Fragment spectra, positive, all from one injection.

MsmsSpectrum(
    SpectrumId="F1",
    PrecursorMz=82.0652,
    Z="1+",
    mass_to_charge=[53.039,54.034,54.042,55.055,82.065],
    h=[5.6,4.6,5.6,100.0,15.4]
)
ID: Fragment formulas: 55.055 C4H7+, 54.034 C3H4N+, 53.039 C4H5+. Composition C5H8N+; not identified further. Likely class: Organonitrogen compounds. May be an in-source fragment. Retention 1.2 min. Energy setting: 30.

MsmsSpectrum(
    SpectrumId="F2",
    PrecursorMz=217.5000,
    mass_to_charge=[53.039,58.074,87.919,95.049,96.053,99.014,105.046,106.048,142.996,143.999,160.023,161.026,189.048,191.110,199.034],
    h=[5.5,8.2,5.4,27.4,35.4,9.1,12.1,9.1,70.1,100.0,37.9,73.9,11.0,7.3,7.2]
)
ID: Not annotated. Retention 1.2 min. Energy setting: 30.

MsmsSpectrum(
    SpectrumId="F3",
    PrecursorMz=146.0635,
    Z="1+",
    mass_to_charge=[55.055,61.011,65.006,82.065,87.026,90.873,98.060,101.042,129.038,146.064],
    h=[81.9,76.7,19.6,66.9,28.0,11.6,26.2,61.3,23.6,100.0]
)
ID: Assigned ions: 101.042 C5H9S+, 82.065 C5H8N+, 61.011 C2H5S+, 55.055 C4H7+. Composition C6H12NOS+; not identified further. Likely class: Sulfoxides. Retention 1.2 min. Energy setting: 30.

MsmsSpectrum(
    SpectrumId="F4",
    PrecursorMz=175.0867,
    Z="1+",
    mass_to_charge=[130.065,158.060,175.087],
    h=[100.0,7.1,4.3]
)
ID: Assigned ions: 158.060 C10H8NO+, 130.065 C9H8N+. Ion C10H11N2O+, likely [M+H]+ of C10H10N2O; structure open. Likely class: Indoles and derivatives. Retention 1.3 min. Energy setting: 30.
Chance of each structure for C10H10N2O [M+H]+: indole-3-acetamide, NC(=O)Cc1c[nH]c2ccccc12: 0.30 | other: 0.70

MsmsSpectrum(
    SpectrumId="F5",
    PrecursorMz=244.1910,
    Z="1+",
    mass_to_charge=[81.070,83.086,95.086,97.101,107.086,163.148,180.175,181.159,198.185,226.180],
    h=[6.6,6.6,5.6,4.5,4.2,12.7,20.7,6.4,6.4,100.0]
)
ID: Fragments: 226.180 C13H24NO2+, 180.175 C12H22N+. Ion C13H26NO3+, likely [M+H]+ of C13H25NO3; structure open. Likely class: Fatty Acyls. Retention 1.3 min. Energy setting: 30.
Chance of each structure for C13H25NO3 [M+H]+: 13-amino-13-oxotridecanoic acid, NC(=O)CCCCCCCCCCCC(=O)O (in silico): 0.21 | other: 0.79

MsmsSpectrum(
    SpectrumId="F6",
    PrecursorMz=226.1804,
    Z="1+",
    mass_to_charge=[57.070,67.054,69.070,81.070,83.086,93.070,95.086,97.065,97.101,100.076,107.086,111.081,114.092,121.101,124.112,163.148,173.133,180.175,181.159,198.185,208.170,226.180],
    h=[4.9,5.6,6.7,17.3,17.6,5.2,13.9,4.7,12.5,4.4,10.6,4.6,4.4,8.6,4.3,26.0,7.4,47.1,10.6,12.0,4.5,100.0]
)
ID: Peaks explained: 180.175 C12H22N+, 163.148 C12H19+, 83.086 C6H11+. Composition C13H24NO2+; not identified further. Retention 1.3 min. Energy setting: 30.

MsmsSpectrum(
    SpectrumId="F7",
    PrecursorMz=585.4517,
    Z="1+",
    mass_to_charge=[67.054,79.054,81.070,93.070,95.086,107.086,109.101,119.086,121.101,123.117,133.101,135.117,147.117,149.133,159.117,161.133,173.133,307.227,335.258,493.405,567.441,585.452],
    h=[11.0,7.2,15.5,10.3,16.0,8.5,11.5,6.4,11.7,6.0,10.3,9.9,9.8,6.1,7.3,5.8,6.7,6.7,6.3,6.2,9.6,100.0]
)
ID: Assigned ions: 121.101 C9H13+, 109.101 C8H13+, 95.086 C7H11+, 81.070 C6H9+. Composition C37H61O5+; not identified further. Retention 1.3 min. Energy setting: 30.

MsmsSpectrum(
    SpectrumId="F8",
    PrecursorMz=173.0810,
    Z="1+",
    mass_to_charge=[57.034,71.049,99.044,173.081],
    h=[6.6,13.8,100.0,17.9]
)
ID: Peaks explained: 99.044 C5H7O2+, 71.049 C4H7O+, 57.034 C3H5O+. Tentative composition C8H13O4+. Retention 1.3 min. Energy setting: 30.

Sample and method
Sample origin: Arabidopsis thaliana
Acquired on: Thermo Q Exactive HF hybrid Orbitrap
Method: HILIC amide, positive mode
Material: plant tissue
Study: Arabidopsis Nit1 knockout metabolomics
